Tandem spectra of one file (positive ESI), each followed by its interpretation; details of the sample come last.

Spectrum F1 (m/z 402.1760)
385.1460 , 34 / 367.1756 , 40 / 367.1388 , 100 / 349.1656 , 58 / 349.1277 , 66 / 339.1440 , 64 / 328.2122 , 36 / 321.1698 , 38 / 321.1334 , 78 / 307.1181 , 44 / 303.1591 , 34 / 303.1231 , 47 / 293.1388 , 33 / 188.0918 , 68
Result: The ion is C18H28NO9+. (p = 1.00). It comes off at 313 s.
Assigned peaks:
- 188.0918 C8H14NO4+
- 293.1388 C16H21O5+
- 303.1231 C17H19O5+ (loss of CH9NO4)
- 307.1181 C16H19O6+ (loss of C2H9NO3)
- 321.1334 C17H21O6+ (loss of CH7NO3)
- 339.1440 C17H23O7+ (loss of CH5NO2)
- 367.1388 C18H23O8+ (loss of H2O + NH3)

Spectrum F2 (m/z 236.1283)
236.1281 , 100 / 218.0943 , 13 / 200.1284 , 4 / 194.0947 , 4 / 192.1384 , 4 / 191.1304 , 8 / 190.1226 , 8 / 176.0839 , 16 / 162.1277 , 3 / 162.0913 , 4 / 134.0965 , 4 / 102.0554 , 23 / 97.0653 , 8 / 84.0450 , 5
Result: The ion is C13H18NO3+. (p = 0.99). It comes off at 339 s.
Assigned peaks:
- 84.0450 C4H6NO+
- 97.0653 C6H9O+
- 102.0554 C4H8NO2+
- 134.0965 C9H12N+
- 162.0913 C10H12NO+ (loss of C3H6O2)
- 162.1277 C11H16N+ (loss of C2H2O3)
- 176.0839 C11H12O2+•
- 190.1226 C12H16NO+ (loss of CH2O2)
- 191.1304 C12H17NO+•
- 192.1384 C12H18NO+ (loss of CO2)
- 194.0947 C11H14O3+•
- 218.0943 C13H14O3+•
- 236.1281 C13H18NO3+ (precursor)

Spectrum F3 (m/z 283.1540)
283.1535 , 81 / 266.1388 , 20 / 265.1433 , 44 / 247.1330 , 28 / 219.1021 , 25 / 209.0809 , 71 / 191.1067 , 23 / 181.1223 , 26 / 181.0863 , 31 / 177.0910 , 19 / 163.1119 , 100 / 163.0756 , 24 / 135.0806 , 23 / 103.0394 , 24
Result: C15H23O5+; most likely C15H22O5 as [M+H]+. No structure assigned. (p = 0.95). It comes off at 307 s.
Chance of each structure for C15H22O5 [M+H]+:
- 0.25 artemisinin, CC1CCC2C(C)C(=O)OC3OC4(C)CCC1C32OO4
- 0.09 CC1CCC2C(C)C(=O)OC23C2OOC(C)(CCC13)O2
- 0.06 CC1CCC23OOC(C)(O2)C2OC3(C1)C(C)C(=O)C2C
- 0.06 Pleurospiroketal E, CC1=C2CCC(C)(O)C(O)C2OC12OC(C)(C)CC2=O
- 0.54 other
Assigned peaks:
- 103.0394 C4H7O3+
- 135.0806 C9H11O+
- 163.0756 C10H11O2+
- 163.1119 C11H15O+
- 177.0910 C11H13O2+
- 181.0863 C10H13O3+
- 181.1223 C11H17O2+
- 191.1067 C12H15O2+ (loss of C3H8O3)
- 209.0809 C11H13O4+ (loss of C4H10O)
- 219.1021 C13H15O3+ (loss of C2H8O2)
- 247.1330 C15H19O3+ (loss of 2 H2O)
- 265.1433 C15H21O4+ (loss of H2O)
- 283.1535 C15H23O5+ (precursor)

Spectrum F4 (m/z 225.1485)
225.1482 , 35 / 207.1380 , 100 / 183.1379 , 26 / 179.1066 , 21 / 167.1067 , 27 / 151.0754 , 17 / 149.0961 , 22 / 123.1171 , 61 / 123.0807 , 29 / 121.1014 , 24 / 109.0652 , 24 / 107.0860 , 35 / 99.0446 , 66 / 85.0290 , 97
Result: The ion is C13H21O3+. (p = 1.00). It comes off at 314 s.
Assigned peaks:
- 85.0290 C4H5O2+
- 99.0446 C5H7O2+
- 107.0860 C8H11+
- 109.0652 C7H9O+
- 123.0807 C8H11O+
- 123.1171 C9H15+
- 149.0961 C10H13O+ (loss of C3H8O2)
- 151.0754 C9H11O2+ (loss of C4H10O)
- 167.1067 C10H15O2+ (loss of C3H6O)
- 179.1066 C11H15O2+ (loss of C2H6O)
- 183.1379 C11H19O2+ (loss of C2H2O)
- 207.1380 C13H19O2+ (loss of H2O)
- 225.1482 C13H21O3+ (precursor)

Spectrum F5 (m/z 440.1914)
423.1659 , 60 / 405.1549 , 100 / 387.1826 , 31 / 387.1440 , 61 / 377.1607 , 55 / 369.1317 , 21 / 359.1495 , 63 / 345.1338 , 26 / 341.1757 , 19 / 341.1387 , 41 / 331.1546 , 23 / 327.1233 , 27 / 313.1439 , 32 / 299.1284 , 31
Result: C21H30NO9+; most likely C21H26O9 as [M+NH4]+. No structure assigned. (p = 0.98). It comes off at 318 s.
Assigned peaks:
- 299.1284 C18H19O4+
- 313.1439 C19H21O4+
- 327.1233 C19H19O5+
- 331.1546 C19H23O5+
- 341.1387 C20H21O5+ (loss of CH9NO4)
- 345.1338 C19H21O6+ (loss of C2H9NO3)
- 359.1495 C20H23O6+ (loss of CH7NO3)
- 377.1607 C20H25O7+ (loss of CH5NO2)
- 387.1440 C21H23O7+ (loss of 2 H2O + NH3)
- 405.1549 C21H25O8+ (loss of H2O + NH3)
- 423.1659 C21H27O9+ (loss of NH3)

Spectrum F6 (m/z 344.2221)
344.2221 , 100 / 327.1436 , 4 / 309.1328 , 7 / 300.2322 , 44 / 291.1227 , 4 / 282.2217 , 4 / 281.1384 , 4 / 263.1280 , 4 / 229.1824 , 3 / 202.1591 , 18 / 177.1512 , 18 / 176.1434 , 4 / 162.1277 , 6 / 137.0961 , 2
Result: The ion is C21H30NO3+. (p = 0.94). It comes off at 310 s.
Assigned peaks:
- 137.0961 C9H13O+
- 162.1277 C11H16N+
- 176.1434 C12H18N+
- 177.1512 C12H19N+•
- 202.1591 C14H20N+
- 282.2217 C20H28N+ (loss of CH2O3)
- 300.2322 C20H30NO+ (loss of CO2)
- 344.2221 C21H30NO3+ (precursor)

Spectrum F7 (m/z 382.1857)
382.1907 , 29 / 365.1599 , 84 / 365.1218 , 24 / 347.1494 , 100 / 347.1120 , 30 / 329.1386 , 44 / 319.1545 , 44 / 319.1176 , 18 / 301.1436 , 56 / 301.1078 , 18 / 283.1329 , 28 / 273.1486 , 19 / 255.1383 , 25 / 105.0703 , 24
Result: C19H28NO7+; most likely C19H24O7 as [M+NH4]+. No structure assigned. (p = 0.96). It comes off at 322 s.
Assigned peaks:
- 105.0703 C8H9+
- 255.1383 C17H19O2+
- 273.1486 C17H21O3+
- 283.1329 C18H19O3+ (loss of CH9NO4)
- 301.1078 C17H17O5+ (loss of C2H11NO2)
- 301.1436 C18H21O4+ (loss of CH7NO3)
- 319.1176 C17H19O6+ (loss of C2H9NO)
- 319.1545 C18H23O5+ (loss of CH5NO2)
- 329.1386 C19H21O5+ (loss of 2 H2O + NH3)
- 347.1494 C19H23O6+ (loss of H2O + NH3)
- 365.1599 C19H25O7+ (loss of NH3)
- 382.1907 C19H28NO7+ (precursor)

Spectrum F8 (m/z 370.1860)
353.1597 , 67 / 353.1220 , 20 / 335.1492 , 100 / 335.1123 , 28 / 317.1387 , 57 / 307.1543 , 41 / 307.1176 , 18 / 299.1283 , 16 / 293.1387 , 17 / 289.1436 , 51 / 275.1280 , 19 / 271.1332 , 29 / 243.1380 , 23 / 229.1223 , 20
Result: C18H28NO7+; most likely C18H24O7 as [M+NH4]+. No structure assigned. (p = 0.99). It comes off at 325 s.
Assigned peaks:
- 229.1223 C15H17O2+
- 243.1380 C16H19O2+
- 271.1332 C17H19O3+ (loss of CH9NO4)
- 275.1280 C16H19O4+ (loss of C2H9NO3)
- 289.1436 C17H21O4+ (loss of CH7NO3)
- 293.1387 C16H21O5+ (loss of C2H7NO2)
- 299.1283 C18H19O4+ (loss of H9NO3)
- 307.1176 C16H19O6+ (loss of C2H9NO)
- 307.1543 C17H23O5+ (loss of CH5NO2)
- 317.1387 C18H21O5+ (loss of 2 H2O + NH3)
- 335.1492 C18H23O6+ (loss of H2O + NH3)
- 353.1597 C18H25O7+ (loss of NH3)

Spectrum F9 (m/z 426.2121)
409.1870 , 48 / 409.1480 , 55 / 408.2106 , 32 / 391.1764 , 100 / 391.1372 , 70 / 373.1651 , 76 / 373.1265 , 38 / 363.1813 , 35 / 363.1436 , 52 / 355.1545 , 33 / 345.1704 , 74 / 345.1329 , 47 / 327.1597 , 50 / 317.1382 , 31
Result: C21H32NO8+; most likely C21H28O8 as [M+NH4]+. No structure assigned. (p = 0.97). It comes off at 344 s.
Assigned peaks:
- 317.1382 C18H21O5+
- 327.1597 C20H23O4+ (loss of CH9NO4)
- 345.1704 C20H25O5+ (loss of CH7NO3)
- 355.1545 C21H23O5+ (loss of H9NO3)
- 363.1436 C19H23O7+ (loss of C2H9NO)
- 363.1813 C20H27O6+ (loss of CH5NO2)
- 373.1651 C21H25O6+ (loss of 2 H2O + NH3)
- 391.1764 C21H27O7+ (loss of H2O + NH3)
- 409.1870 C21H29O8+ (loss of NH3)

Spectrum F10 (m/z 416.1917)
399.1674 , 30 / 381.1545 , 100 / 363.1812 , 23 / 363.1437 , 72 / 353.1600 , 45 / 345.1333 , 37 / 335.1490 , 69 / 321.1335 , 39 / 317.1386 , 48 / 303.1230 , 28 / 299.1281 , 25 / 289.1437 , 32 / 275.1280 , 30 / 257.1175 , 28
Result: C19H30NO9+; most likely C19H26O9 as [M+NH4]+. No structure assigned. (p = 0.90). It comes off at 317 s.
Assigned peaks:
- 257.1175 C16H17O3+
- 275.1280 C16H19O4+
- 289.1437 C17H21O4+
- 299.1281 C18H19O4+
- 303.1230 C17H19O5+
- 317.1386 C18H21O5+ (loss of CH9NO4)
- 321.1335 C17H21O6+ (loss of C2H9NO3)
- 335.1490 C18H23O6+ (loss of CH7NO3)
- 345.1333 C19H21O6+ (loss of H9NO3)
- 353.1600 C18H25O7+ (loss of CH5NO2)
- 363.1437 C19H23O7+ (loss of 2 H2O + NH3)
- 381.1545 C19H25O8+ (loss of H2O + NH3)

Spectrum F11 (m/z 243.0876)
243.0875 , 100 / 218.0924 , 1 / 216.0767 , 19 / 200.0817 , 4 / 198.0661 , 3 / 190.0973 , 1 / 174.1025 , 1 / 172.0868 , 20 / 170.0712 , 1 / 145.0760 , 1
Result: C12H10N4O2, seen as [M+H]+. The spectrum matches lumichrome, Cc1cc2nc3nc(O)nc(O)c3nc2cc1C (MSI level 2). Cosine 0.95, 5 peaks. It comes off at 314 s.
Assigned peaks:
- 172.0868 C10H10N3+ (loss of C2HNO2)
- 198.0661 C11H8N3O+ (loss of CH3NO)
- 200.0817 C11H10N3O+ (loss of HNCO)
- 216.0767 C11H10N3O2+ (loss of HCN)
- 243.0875 C12H11N4O2+ (precursor)

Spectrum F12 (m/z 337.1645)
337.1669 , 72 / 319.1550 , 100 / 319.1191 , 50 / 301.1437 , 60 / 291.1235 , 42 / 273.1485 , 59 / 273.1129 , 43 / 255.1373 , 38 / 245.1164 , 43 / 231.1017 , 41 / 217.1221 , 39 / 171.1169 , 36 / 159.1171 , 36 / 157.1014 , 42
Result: The ion is C18H25O6+. (p = 1.00). It comes off at 313 s.
Assigned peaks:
- 157.1014 C12H13+
- 159.1171 C12H15+
- 171.1169 C13H15+
- 217.1221 C14H17O2+
- 231.1017 C14H15O3+
- 273.1129 C16H17O4+ (loss of C2H8O2)
- 273.1485 C17H21O3+ (loss of CH2O2 + H2O)
- 291.1235 C16H19O5+ (loss of C2H6O)
- 301.1437 C18H21O4+ (loss of 2 H2O)
- 319.1550 C18H23O5+ (loss of H2O)
- 337.1669 C18H25O6+ (precursor)

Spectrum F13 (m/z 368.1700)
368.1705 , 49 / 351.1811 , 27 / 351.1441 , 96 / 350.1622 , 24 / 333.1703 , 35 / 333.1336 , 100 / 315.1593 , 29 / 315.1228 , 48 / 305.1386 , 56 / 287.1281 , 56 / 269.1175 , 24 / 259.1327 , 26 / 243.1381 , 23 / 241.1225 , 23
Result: The ion is C18H26NO7+. (p = 1.00). It comes off at 313 s.
Assigned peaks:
- 241.1225 C16H17O2+
- 243.1381 C16H19O2+
- 259.1327 C16H19O3+
- 269.1175 C17H17O3+ (loss of CH9NO4)
- 287.1281 C17H19O4+ (loss of CH7NO3)
- 305.1386 C17H21O5+ (loss of CH5NO2)
- 315.1228 C18H19O5+ (loss of 2 H2O + NH3)
- 333.1336 C18H21O6+ (loss of H2O + NH3)
- 351.1441 C18H23O7+ (loss of NH3)
- 368.1705 C18H26NO7+ (precursor)

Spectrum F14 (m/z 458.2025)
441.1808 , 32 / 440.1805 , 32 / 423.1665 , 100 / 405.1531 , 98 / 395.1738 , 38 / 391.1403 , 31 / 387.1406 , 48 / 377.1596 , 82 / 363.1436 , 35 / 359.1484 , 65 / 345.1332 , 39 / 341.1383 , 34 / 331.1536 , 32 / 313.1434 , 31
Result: C21H32NO10+; most likely C21H28O10 as [M+NH4]+. No structure assigned. (p = 0.96). It comes off at 315 s.
Assigned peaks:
- 313.1434 C19H21O4+
- 341.1383 C20H21O5+
- 345.1332 C19H21O6+
- 363.1436 C19H23O7+ (loss of C2H9NO3)
- 377.1596 C20H25O7+ (loss of CH7NO3)
- 391.1403 C20H23O8+ (loss of CH9NO2)
- 423.1665 C21H27O9+ (loss of H2O + NH3)

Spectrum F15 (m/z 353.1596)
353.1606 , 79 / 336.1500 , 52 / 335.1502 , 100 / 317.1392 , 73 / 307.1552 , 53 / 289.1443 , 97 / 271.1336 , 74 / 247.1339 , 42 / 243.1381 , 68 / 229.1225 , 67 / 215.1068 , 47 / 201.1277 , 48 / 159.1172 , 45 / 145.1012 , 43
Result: The ion is C18H25O7+. (p = 1.00). It comes off at 318 s.
Assigned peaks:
- 159.1172 C12H15+
- 201.1277 C14H17O+
- 215.1068 C14H15O2+
- 229.1225 C15H17O2+
- 243.1381 C16H19O2+
- 247.1339 C15H19O3+
- 271.1336 C17H19O3+ (loss of CH6O4)
- 289.1443 C17H21O4+ (loss of CH2O2 + H2O)
- 307.1552 C17H23O5+ (loss of CH2O2)
- 317.1392 C18H21O5+ (loss of 2 H2O)
- 335.1502 C18H23O6+ (loss of H2O)
- 353.1606 C18H25O7+ (precursor)

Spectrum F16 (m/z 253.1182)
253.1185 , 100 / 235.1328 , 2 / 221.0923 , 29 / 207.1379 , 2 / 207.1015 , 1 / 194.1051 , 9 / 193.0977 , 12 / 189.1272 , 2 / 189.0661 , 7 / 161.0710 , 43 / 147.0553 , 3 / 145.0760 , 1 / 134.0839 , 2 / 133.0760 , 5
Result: C12H17N2O4+; most likely C12H16N2O4 as [M+H]+. No structure assigned. (p = 0.99). It comes off at 338 s.
Chance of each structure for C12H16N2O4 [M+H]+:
- 0.11 methyl 3-[5-(3-methoxy-3-oxopropyl)pyrazin-2-yl]propanoate, COC(=O)CCc1cnc(CCC(=O)OC)cn1
- 0.89 other
Assigned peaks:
- 133.0760 C8H9N2+
- 147.0553 C8H7N2O+
- 161.0710 C9H9N2O+ (loss of C3H8O3)
- 189.0661 C10H9N2O2+ (loss of C2H8O2)
- 193.0977 C10H13N2O2+ (loss of C2H4O2)
- 194.1051 C10H14N2O2+•
- 221.0923 C11H13N2O3+ (loss of CH4O)
- 253.1185 C12H17N2O4+ (precursor)

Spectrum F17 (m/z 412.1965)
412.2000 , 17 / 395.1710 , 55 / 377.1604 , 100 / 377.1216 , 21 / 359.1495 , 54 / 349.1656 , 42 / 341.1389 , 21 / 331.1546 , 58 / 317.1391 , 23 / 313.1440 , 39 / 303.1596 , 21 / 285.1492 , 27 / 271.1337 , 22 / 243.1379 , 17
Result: C20H30NO8+; most likely C20H26O8 as [M+NH4]+. No structure assigned. (p = 0.98). It comes off at 333 s.
Assigned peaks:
- 243.1379 C16H19O2+
- 271.1337 C17H19O3+
- 285.1492 C18H21O3+
- 303.1596 C18H23O4+
- 313.1440 C19H21O4+ (loss of CH9NO4)
- 317.1391 C18H21O5+ (loss of C2H9NO3)
- 331.1546 C19H23O5+ (loss of CH7NO3)
- 341.1389 C20H21O5+ (loss of H9NO3)
- 349.1656 C19H25O6+ (loss of CH5NO2)
- 359.1495 C20H23O6+ (loss of 2 H2O + NH3)
- 377.1604 C20H25O7+ (loss of H2O + NH3)
- 395.1710 C20H27O8+ (loss of NH3)
- 412.2000 C20H30NO8+ (precursor)

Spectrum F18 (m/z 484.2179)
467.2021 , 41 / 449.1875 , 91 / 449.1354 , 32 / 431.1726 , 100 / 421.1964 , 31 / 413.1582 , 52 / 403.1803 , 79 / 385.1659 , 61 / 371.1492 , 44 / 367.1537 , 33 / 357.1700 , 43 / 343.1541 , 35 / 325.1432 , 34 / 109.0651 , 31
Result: The ion is C23H34NO10+. (p = 0.95). It comes off at 322 s.
Assigned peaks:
- 109.0651 C7H9O+
- 325.1432 C20H21O4+
- 343.1541 C20H23O5+
- 357.1700 C21H25O5+
- 367.1537 C22H23O5+
- 371.1492 C21H23O6+
- 385.1659 C22H25O6+ (loss of CH9NO4)
- 421.1964 C18H31NO10+•
- 431.1726 C23H27O8+ (loss of 2 H2O + NH3)

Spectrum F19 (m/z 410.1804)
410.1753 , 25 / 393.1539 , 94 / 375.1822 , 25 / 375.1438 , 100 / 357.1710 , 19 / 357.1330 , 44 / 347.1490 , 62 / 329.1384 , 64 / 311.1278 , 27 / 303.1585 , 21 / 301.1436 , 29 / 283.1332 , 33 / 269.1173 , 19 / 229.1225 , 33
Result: C20H28NO8+; most likely C20H24O8 as [M+NH4]+. No structure assigned. (p = 0.95). It comes off at 311 s.
Assigned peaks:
- 229.1225 C15H17O2+
- 269.1173 C17H17O3+
- 283.1332 C18H19O3+
- 301.1436 C18H21O4+
- 311.1278 C19H19O4+ (loss of CH9NO4)
- 329.1384 C19H21O5+ (loss of CH7NO3)
- 347.1490 C19H23O6+ (loss of CH5NO2)
- 357.1330 C20H21O6+ (loss of 2 H2O + NH3)
- 375.1438 C20H23O7+ (loss of H2O + NH3)

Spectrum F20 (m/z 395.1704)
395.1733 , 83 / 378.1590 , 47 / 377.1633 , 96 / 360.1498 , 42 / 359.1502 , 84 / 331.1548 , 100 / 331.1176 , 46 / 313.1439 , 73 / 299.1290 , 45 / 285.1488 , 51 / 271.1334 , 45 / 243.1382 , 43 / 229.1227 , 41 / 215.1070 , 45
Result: C20H27O8+; most likely C20H26O8 as [M+H]+. No structure assigned. Likely class: Prenol lipids. (p = 0.95). It comes off at 306 s.
Assigned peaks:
- 215.1070 C14H15O2+
- 229.1227 C15H17O2+
- 243.1382 C16H19O2+
- 271.1334 C17H19O3+
- 285.1488 C18H21O3+
- 299.1290 C18H19O4+ (loss of C2H8O4)
- 313.1439 C19H21O4+ (loss of CH6O4)
- 331.1176 C18H19O6+ (loss of C2H8O2)
- 331.1548 C19H23O5+ (loss of CH2O2 + H2O)
- 359.1502 C20H23O6+ (loss of 2 H2O)
- 395.1733 C20H27O8+ (precursor)

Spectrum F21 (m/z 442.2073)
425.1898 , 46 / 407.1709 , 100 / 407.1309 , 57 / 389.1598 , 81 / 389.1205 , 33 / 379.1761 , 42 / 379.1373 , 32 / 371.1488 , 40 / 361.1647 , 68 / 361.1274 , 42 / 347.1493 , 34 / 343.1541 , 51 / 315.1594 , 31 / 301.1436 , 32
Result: C21H32NO9+; most likely C21H28O9 as [M+NH4]+. No structure assigned. (p = 0.97). It comes off at 323 s.
Assigned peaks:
- 301.1436 C18H21O4+
- 315.1594 C19H23O4+
- 343.1541 C20H23O5+ (loss of CH9NO4)
- 347.1493 C19H23O6+ (loss of C2H9NO3)
- 361.1647 C20H25O6+ (loss of CH7NO3)
- 371.1488 C21H23O6+ (loss of H9NO3)
- 379.1761 C20H27O7+ (loss of CH5NO2)
- 389.1598 C21H25O7+ (loss of 2 H2O + NH3)
- 407.1709 C21H27O8+ (loss of H2O + NH3)

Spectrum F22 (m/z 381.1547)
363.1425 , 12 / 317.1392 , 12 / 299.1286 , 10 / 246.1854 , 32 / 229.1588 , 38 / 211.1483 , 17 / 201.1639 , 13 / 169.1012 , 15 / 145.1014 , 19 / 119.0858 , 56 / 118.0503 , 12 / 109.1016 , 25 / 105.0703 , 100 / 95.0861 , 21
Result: The ion is C19H25O8+. (p = 0.99). It comes off at 312 s.
Assigned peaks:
- 95.0861 C7H11+
- 105.0703 C8H9+
- 109.1016 C8H13+
- 119.0858 C9H11+
- 169.1012 C13H13+
- 201.1639 C15H21+
- 211.1483 C16H19+
- 229.1588 C16H21O+
- 299.1286 C18H19O4+ (loss of CH6O4)
- 317.1392 C18H21O5+ (loss of CH2O2 + H2O)

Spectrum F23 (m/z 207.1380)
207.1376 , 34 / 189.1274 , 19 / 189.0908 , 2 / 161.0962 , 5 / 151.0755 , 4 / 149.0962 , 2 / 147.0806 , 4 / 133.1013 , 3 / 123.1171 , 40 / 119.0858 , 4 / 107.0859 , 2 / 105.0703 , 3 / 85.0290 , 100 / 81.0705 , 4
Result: The ion is C13H19O2+. (p = 1.00). It comes off at 310 s.
Assigned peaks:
- 85.0290 C4H5O2+
- 119.0858 C9H11+ (loss of C4H8O2)
- 123.1171 C9H15+ (loss of C4H4O2)
- 147.0806 C10H11O+ (loss of C3H8O)
- 151.0755 C9H11O2+ (loss of C4H8)
- 161.0962 C11H13O+ (loss of C2H6O)
- 189.1274 C13H17O+ (loss of H2O)
- 207.1376 C13H19O2+ (precursor)

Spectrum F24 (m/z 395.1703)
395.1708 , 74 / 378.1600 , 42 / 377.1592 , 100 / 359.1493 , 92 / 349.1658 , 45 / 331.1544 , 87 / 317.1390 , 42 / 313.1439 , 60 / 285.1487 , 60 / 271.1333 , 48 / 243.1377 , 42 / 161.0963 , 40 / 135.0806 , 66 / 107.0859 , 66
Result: The ion is C20H27O8+. (p = 1.00). It comes off at 328 s.
Assigned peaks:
- 107.0859 C8H11+
- 135.0806 C9H11O+
- 161.0963 C11H13O+
- 243.1377 C16H19O2+
- 271.1333 C17H19O3+
- 285.1487 C18H21O3+
- 313.1439 C19H21O4+ (loss of CH6O4)
- 317.1390 C18H21O5+ (loss of C2H6O3)
- 331.1544 C19H23O5+ (loss of CH2O2 + H2O)
- 349.1658 C19H25O6+ (loss of CH2O2)
- 359.1493 C20H23O6+ (loss of 2 H2O)
- 377.1592 C20H25O7+ (loss of H2O)
- 395.1708 C20H27O8+ (precursor)

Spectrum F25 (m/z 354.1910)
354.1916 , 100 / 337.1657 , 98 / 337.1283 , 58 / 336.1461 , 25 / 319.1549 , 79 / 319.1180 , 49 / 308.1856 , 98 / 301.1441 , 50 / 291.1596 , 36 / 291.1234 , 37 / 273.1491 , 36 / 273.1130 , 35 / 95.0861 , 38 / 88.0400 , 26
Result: The ion is C18H28NO6+. (p = 1.00). It comes off at 316 s.
Assigned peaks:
- 95.0861 C7H11+
- 273.1130 C16H17O4+ (loss of C2H11NO2)
- 273.1491 C17H21O3+ (loss of CH7NO3)
- 291.1234 C16H19O5+ (loss of C2H9NO)
- 291.1596 C17H23O4+ (loss of CH5NO2)
- 301.1441 C18H21O4+ (loss of 2 H2O + NH3)
- 308.1856 C17H26NO4+ (loss of CH2O2)
- 319.1549 C18H23O5+ (loss of H2O + NH3)
- 337.1657 C18H25O6+ (loss of NH3)
- 354.1916 C18H28NO6+ (precursor)

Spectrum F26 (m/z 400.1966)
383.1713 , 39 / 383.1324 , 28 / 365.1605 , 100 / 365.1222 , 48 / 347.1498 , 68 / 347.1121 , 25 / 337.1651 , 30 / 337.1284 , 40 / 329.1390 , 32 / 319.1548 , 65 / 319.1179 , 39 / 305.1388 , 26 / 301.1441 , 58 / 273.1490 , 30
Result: C19H30NO8+; most likely C19H26O8 as [M+NH4]+. No structure assigned. (p = 0.99). It comes off at 314 s.
Assigned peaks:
- 273.1490 C17H21O3+
- 301.1441 C18H21O4+ (loss of CH9NO4)
- 305.1388 C17H21O5+ (loss of C2H9NO3)
- 319.1179 C17H19O6+ (loss of C2H11NO2)
- 319.1548 C18H23O5+ (loss of CH7NO3)
- 329.1390 C19H21O5+ (loss of H9NO3)
- 337.1284 C17H21O7+ (loss of C2H9NO)
- 337.1651 C18H25O6+ (loss of CH5NO2)
- 347.1498 C19H23O6+ (loss of 2 H2O + NH3)
- 365.1605 C19H25O7+ (loss of H2O + NH3)
- 383.1713 C19H27O8+ (loss of NH3)

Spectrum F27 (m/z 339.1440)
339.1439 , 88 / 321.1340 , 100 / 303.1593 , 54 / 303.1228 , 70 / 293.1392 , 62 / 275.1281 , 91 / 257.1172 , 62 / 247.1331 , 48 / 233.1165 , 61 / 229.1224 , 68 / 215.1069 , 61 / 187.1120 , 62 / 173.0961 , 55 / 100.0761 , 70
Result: C17H23O7+; most likely C17H22O7 as [M+H]+. No structure assigned. (p = 0.95). It comes off at 311 s.
Assigned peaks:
- 173.0961 C12H13O+
- 187.1120 C13H15O+
- 215.1069 C14H15O2+
- 229.1224 C15H17O2+
- 247.1331 C15H19O3+ (loss of C2H4O4)
- 257.1172 C16H17O3+ (loss of CH6O4)
- 275.1281 C16H19O4+ (loss of CH2O2 + H2O)
- 293.1392 C16H21O5+ (loss of CH2O2)
- 303.1228 C17H19O5+ (loss of 2 H2O)
- 321.1340 C17H21O6+ (loss of H2O)
- 339.1439 C17H23O7+ (precursor)

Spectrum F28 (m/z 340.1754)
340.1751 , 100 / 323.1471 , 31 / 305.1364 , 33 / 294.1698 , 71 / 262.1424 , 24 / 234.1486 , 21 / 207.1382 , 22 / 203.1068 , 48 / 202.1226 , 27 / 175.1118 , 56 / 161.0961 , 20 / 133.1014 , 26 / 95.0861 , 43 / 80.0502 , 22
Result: The ion is C17H26NO6+. (p = 1.00). It comes off at 306 s.
Assigned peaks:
- 80.0502 C5H6N+
- 95.0861 C7H11+
- 161.0961 C11H13O+
- 175.1118 C12H15O+
- 202.1226 C13H16NO+
- 203.1068 C13H15O2+
- 207.1382 C13H19O2+
- 234.1486 C14H20NO2+
- 294.1698 C16H24NO4+ (loss of CH2O2)
- 340.1751 C17H26NO6+ (precursor)

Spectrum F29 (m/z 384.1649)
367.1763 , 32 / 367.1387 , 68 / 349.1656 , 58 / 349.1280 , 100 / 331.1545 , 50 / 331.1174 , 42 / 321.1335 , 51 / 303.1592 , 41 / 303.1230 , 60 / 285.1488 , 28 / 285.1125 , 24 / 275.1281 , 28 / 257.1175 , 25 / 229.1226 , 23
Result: C18H26NO8+; most likely C18H22O8 as [M+NH4]+. No structure assigned. (p = 0.98). It comes off at 307 s.
Assigned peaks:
- 229.1226 C15H17O2+
- 257.1175 C16H17O3+
- 275.1281 C16H19O4+
- 285.1125 C17H17O4+ (loss of CH9NO4)
- 303.1230 C17H19O5+ (loss of CH7NO3)
- 321.1335 C17H21O6+ (loss of CH5NO2)
- 331.1174 C18H19O6+ (loss of 2 H2O + NH3)
- 349.1280 C18H21O7+ (loss of H2O + NH3)
- 367.1387 C18H23O8+ (loss of NH3)

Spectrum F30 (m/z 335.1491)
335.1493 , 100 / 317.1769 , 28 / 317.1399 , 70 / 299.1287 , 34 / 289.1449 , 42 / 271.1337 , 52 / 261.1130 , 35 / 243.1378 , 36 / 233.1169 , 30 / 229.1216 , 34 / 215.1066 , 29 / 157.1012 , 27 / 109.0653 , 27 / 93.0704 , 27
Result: The ion is C18H23O6+. (p = 1.00). It comes off at 316 s.
Assigned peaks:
- 93.0704 C7H9+
- 109.0653 C7H9O+
- 157.1012 C12H13+
- 215.1066 C14H15O2+
- 233.1169 C14H17O3+
- 243.1378 C16H19O2+ (loss of C2H4O4)
- 261.1130 C15H17O4+ (loss of C3H6O2)
- 271.1337 C17H19O3+ (loss of CH2O2 + H2O)
- 289.1449 C17H21O4+ (loss of CH2O2)
- 299.1287 C18H19O4+ (loss of 2 H2O)
- 317.1399 C18H21O5+ (loss of H2O)
- 335.1493 C18H23O6+ (precursor)

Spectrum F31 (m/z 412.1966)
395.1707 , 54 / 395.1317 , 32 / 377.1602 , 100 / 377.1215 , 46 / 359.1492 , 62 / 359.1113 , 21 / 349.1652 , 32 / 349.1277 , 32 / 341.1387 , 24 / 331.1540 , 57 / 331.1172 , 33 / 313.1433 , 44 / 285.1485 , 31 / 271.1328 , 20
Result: C20H30NO8+; most likely C20H26O8 as [M+NH4]+. No structure assigned. (p = 0.94). It comes off at 303 s.
Assigned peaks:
- 271.1328 C17H19O3+
- 285.1485 C18H21O3+
- 313.1433 C19H21O4+ (loss of CH9NO4)
- 331.1540 C19H23O5+ (loss of CH7NO3)
- 341.1387 C20H21O5+ (loss of H9NO3)
- 349.1652 C19H25O6+ (loss of CH5NO2)
- 359.1492 C20H23O6+ (loss of 2 H2O + NH3)
- 377.1602 C20H25O7+ (loss of H2O + NH3)
- 395.1707 C20H27O8+ (loss of NH3)

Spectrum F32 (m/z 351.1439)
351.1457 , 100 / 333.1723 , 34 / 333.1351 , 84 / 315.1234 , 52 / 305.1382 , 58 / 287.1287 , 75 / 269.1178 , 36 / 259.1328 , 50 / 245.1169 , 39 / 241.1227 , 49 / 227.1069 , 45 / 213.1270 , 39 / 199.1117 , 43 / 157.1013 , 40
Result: The ion is C18H23O7+. (p = 1.00). It comes off at 305 s.
Assigned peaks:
- 157.1013 C12H13+
- 199.1117 C14H15O+
- 213.1270 C15H17O+
- 227.1069 C15H15O2+
- 241.1227 C16H17O2+
- 259.1328 C16H19O3+ (loss of C2H4O4)
- 269.1178 C17H17O3+ (loss of CH6O4)
- 287.1287 C17H19O4+ (loss of CH2O2 + H2O)
- 305.1382 C17H21O5+ (loss of CH2O2)
- 315.1234 C18H19O5+ (loss of 2 H2O)
- 333.1351 C18H21O6+ (loss of H2O)
- 351.1457 C18H23O7+ (precursor)

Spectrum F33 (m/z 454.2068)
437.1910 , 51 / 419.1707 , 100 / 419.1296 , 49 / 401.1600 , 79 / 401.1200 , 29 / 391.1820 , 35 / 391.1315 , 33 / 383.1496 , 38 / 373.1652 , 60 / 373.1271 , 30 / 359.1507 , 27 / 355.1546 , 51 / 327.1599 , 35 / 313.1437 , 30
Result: C22H32NO9+; most likely C22H28O9 as [M+NH4]+. No structure assigned. (p = 0.95). It comes off at 314 s.
Assigned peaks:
- 313.1437 C19H21O4+
- 327.1599 C20H23O4+
- 355.1546 C21H23O5+ (loss of CH9NO4)
- 359.1507 C20H23O6+ (loss of C2H9NO3)
- 373.1652 C21H25O6+ (loss of CH7NO3)
- 383.1496 C22H23O6+ (loss of H9NO3)
- 401.1600 C22H25O7+ (loss of 2 H2O + NH3)
- 419.1707 C22H27O8+ (loss of H2O + NH3)

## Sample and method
Source given for the study: environmental samples
Mass spectrometer: Q Exactive
Study design: Non-targeted LC-MS/MS of solid-phase (PPL) extracts of dissolved organic matter from seawater communities of the California Current Ecosystem, sampled in summer 2019. Runs are field samples with pooled QC and blank injections.
Preparation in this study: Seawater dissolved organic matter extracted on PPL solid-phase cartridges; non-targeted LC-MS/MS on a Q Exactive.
Extract: PPL solid-phase extraction
Material: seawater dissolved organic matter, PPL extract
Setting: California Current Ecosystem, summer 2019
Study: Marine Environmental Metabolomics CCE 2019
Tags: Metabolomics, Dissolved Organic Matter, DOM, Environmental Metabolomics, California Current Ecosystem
